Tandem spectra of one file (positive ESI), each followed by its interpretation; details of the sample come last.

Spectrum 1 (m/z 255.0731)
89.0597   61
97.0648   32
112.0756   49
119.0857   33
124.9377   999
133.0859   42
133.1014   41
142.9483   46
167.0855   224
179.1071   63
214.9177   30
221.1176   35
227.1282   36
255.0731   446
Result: Not annotated. It comes off at 211 s.

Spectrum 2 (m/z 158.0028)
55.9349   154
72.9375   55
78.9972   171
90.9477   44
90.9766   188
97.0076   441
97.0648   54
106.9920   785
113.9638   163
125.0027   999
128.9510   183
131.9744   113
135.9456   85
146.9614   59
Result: Unassigned. It comes off at 214 s.

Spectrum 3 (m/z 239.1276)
59.0496   35
89.0596   48 C4H9O2+
90.9766   28
97.0647   29
100.1120   45
105.0335   908 C7H5O+
106.0368   80
121.1012   63 C9H13+
123.0805   141 C8H11O+
133.0861   42 C6H13O3+
139.1120   25
163.0753   999 C10H11O2+
164.0787   126
203.1437   28
Result: Ion C13H19O4+, likely [M+H]+ of C13H18O4; structure open. (p = 0.94). It comes off at 224 s.
Possible structures for C13H18O4 [M+H]+ (probability): 2-[2-(2-methoxyethoxy)ethoxy]-1-phenylethanone, COCCOCCOCC(=O)c1ccccc1 14% | 1-(2-hydroxypropoxy)propan-2-yl benzoate, CC(O)COCC(C)OC(=O)c1ccccc1 9% | other 77%

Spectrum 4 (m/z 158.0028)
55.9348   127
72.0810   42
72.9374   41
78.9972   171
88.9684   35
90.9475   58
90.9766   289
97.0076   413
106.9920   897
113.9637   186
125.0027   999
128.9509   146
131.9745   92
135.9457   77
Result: No confident match or formula. It comes off at 229 s.

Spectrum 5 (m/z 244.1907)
81.0698   130 C6H9+
83.0858   144 C6H11+
95.0855   103 C7H11+
97.1012   97 C7H13+
99.0440   128 C5H7O2+
107.9668   168
109.0648   86 C7H9O+
121.1012   151 C9H13+
126.1280   113 C8H16N+
163.1478   97 C12H19+
169.0857   158
180.1749   278 C12H22N+
226.1800   999 C13H24NO2+
227.1826   98
Result: Ion C13H26NO3+, likely [M+H]+ of C13H25NO3; structure open. (p = 0.79). It comes off at 239 s.

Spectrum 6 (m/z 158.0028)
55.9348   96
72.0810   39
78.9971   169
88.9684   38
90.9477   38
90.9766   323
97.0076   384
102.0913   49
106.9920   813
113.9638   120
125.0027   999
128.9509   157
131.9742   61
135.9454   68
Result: Unknown. It comes off at 239 s.

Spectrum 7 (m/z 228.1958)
55.0547   221 C4H7+
67.0545   318 C5H7+
69.0702   273 C5H9+
81.0700   481 C6H9+
83.0856   500 C6H11+
93.0699   135 C7H9+
95.0855   999 C7H11+
97.1012   335 C7H13+
109.1012   656 C8H13+
111.0803   141 C7H11O+
119.0857   217 C9H11+
133.1013   238 C10H13+
175.1483   614 C13H19+
193.1591   276 C13H21O+
Result: The ion is C13H26NO2+. Class: Fatty Acyls. (p = 1.00). It comes off at 240 s.

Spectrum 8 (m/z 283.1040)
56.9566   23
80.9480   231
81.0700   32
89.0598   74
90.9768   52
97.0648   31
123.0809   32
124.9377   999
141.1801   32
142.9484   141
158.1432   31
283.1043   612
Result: Unknown. It comes off at 252 s.

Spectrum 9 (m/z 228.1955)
67.0546   227 C5H7+
69.0702   223 C5H9+
81.0700   380 C6H9+
83.0855   435 C6H11+
90.9766   871
91.9801   199
95.0854   999 C7H11+
97.0650   202 C6H9O+
97.1013   286 C7H13+
109.1013   618 C8H13+
123.1172   199 C9H15+
163.9654   262
175.1483   529 C13H19+
193.1592   268 C13H21O+
Result: The ion is C13H26NO2+. (p = 1.00). It comes off at 314 s.

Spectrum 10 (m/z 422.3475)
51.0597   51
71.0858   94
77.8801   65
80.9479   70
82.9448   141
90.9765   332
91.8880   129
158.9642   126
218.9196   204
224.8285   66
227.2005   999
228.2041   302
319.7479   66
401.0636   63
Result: No confident match or formula. It comes off at 349 s.

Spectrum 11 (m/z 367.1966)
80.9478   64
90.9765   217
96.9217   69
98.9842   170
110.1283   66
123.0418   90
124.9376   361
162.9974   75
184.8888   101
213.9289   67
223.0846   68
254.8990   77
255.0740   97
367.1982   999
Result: No confident match or formula. It comes off at 370 s.

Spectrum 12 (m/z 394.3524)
57.0703   77 C4H9+
71.0857   135 C5H11+
89.0597   844
90.0630   74
90.9765   83
91.8894   89
98.9839   64
107.0703   60 C4H11O3+
133.0860   416
151.0966   59 C6H15O4+
177.1119   86
195.1230   999 C8H19O5+
196.1262   111
377.3265   104 C21H45O5+
Result: Ion C21H48NO5+, likely [M+NH4]+ of C21H44O5; structure open. Class: Organooxygen compounds. (p = 0.96). It comes off at 387 s.
Possible structures for C21H44O5 [M+NH4]+ (probability): 2-[2-[2-(2-tridecoxyethoxy)ethoxy]ethoxy]ethanol, CCCCCCCCCCCCCOCCOCCOCCOCCO 30% | 2-[2-[2-[2-(11-methyldodecoxy)ethoxy]ethoxy]ethoxy]ethanol, CC(C)CCCCCCCCCCOCCOCCOCCOCCO 5% | other 65%

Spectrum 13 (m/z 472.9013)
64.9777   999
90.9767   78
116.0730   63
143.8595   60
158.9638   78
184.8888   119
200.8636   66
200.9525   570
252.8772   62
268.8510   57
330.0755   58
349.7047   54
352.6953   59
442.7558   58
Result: No annotation. It comes off at 392 s.

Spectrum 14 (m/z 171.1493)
55.0547   39
60.0449   26
60.0754   27
69.0702   39
72.0448   126 C3H6NO+
72.0811   68 C4H10N+
89.0709   200 C3H9N2O+
100.1120   999 C6H14N+
101.1157   37
111.0808   46 C7H11O+
125.0963   42 C8H13O+
128.1434   170 C8H18N+
152.9460   31
171.1492   225 C9H19N2O+ (precursor)
Result: Ion C9H19N2O+, likely [M+H]+ of C9H18N2O; structure open. (p = 0.92). It comes off at 393 s.
Possible structures for C9H18N2O [M+H]+ (probability): 3-amino-N-cyclohexylpropanamide, NCCC(=O)NC1CCCCC1 4% | 1-Cyclohexyl-3-ethylurea, CCNC(=O)NC1CCCCC1 4% | 2-amino-N-cyclohexylpropanamide, CC(N)C(=O)NC1CCCCC1 3% | other 89%

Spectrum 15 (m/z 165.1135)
59.0608   94 C2H7N2+
83.0605   181 C4H7N2+
84.9598   112
91.8880   24
107.0604   164 C6H7N2+
115.9641   26
123.0792   25
124.0871   999 C6H10N3+
125.0711   89
125.0823   68 C5H9N4+
125.0904   34
148.0871   208 C8H10N3+
149.0710   28
165.1135   188 C8H13N4+ (precursor)
Result: The ion is C8H13N4+. (p = 1.00). It comes off at 398 s.

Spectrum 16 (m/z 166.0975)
59.0608   91 C2H7N2+
83.0604   139 C4H7N2+
84.9597   185
102.9703   37
107.0605   98 C6H7N2+
115.9641   34
124.0871   999 C6H10N3+
125.0711   144 C6H9N2O+
125.0822   179
125.0903   80
148.0871   120 C8H10N3+
149.0708   42 C8H9N2O+
150.1028   32
166.0975   394 C8H12N3O+ (precursor)
Result: Ion C8H12N3O+, likely [M+H]+ of C8H11N3O; structure open. (p = 0.88). It comes off at 399 s.
Possible structures for C8H11N3O [M+H]+ (probability): N-(2,5-dimethylpyrimidin-4-yl)acetamide, CC(=O)Nc1nc(C)ncc1C (in silico) 9% | CC(=O)Nc1cnc(C)nc1C (in silico) 4% | CC(=O)Nc1nc(C)cnc1C (in silico) 4% | other 83%

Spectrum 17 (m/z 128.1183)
58.0655   51 C3H8N+
59.0608   223 C2H7N2+
60.0448   95
70.0654   430 C4H8N+
72.0810   37
83.0605   70 C4H7N2+
84.0445   65
85.0761   303 C4H9N2+
86.0601   45
86.0713   32
87.0917   42 C4H11N2+
111.0917   999 C6H11N2+
112.0952   68
128.1184   135 C6H14N3+ (precursor)
Result: The ion is C6H14N3+. (p = 1.00). It comes off at 402 s.
Possible structures for C6H13N3 [M+H]+ (probability): 2-(2-methyl-4,5-dihydroimidazol-1-yl)ethanamine, CC1=NCCN1CCN 10% | other 90%

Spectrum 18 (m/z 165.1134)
59.0608   74 C2H7N2+
83.0604   203 C4H7N2+
84.9599   35
107.0604   168 C6H7N2+
115.9645   20
122.0716   39
123.0795   26
124.0871   999 C6H10N3+
125.0712   123
125.0823   118 C5H9N4+
125.0908   33
148.0870   186 C8H10N3+
165.1134   209 C8H13N4+ (precursor)
Result: The ion is C8H13N4+. (p = 1.00). It comes off at 409 s.

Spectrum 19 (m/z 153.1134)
70.0654   273 C4H8N+
88.0042   217
89.0019   411
90.0006   170
95.0603   228 C5H7N2+
98.0072   333
109.0760   180 C6H9N2+
110.0714   297 C5H8N3+
111.0791   240
111.0917   369 C6H11N2+
112.0869   999 C5H10N3+
113.9638   167
136.0872   275 C7H10N3+
153.1135   894 C7H13N4+ (precursor)
Result: The ion is C7H13N4+. (p = 0.99). It comes off at 409 s.

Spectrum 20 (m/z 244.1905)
81.0700   148 C6H9+
90.9766   395
91.8885   200
95.0856   205 C7H11+
97.1013   135 C7H13+
107.9668   803
121.1013   186 C9H13+
162.9069   417
163.1482   294 C12H19+
180.1748   321 C12H22N+
184.8894   167
208.1700   120 C13H22NO+
226.1800   999 C13H24NO2+
227.1834   194
Result: Ion C13H26NO3+, likely [M+H]+ of C13H25NO3; structure open. Class: Fatty Acyls. (p = 0.93). It comes off at 411 s.
Possible structures for C13H25NO3 [M+H]+ (probability): 13-amino-13-oxotridecanoic acid, NC(=O)CCCCCCCCCCCC(=O)O (in silico) 13% | N-Undecanoylglycine, CCCCCCCCCCC(=O)NCC(=O)O 5% | other 82%

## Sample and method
Organism: Homo sapiens
Mass spectrometer: Q Exactive
Sample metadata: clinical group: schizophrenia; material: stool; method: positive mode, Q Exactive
Project: Schizophrenia and aging study
MassIVE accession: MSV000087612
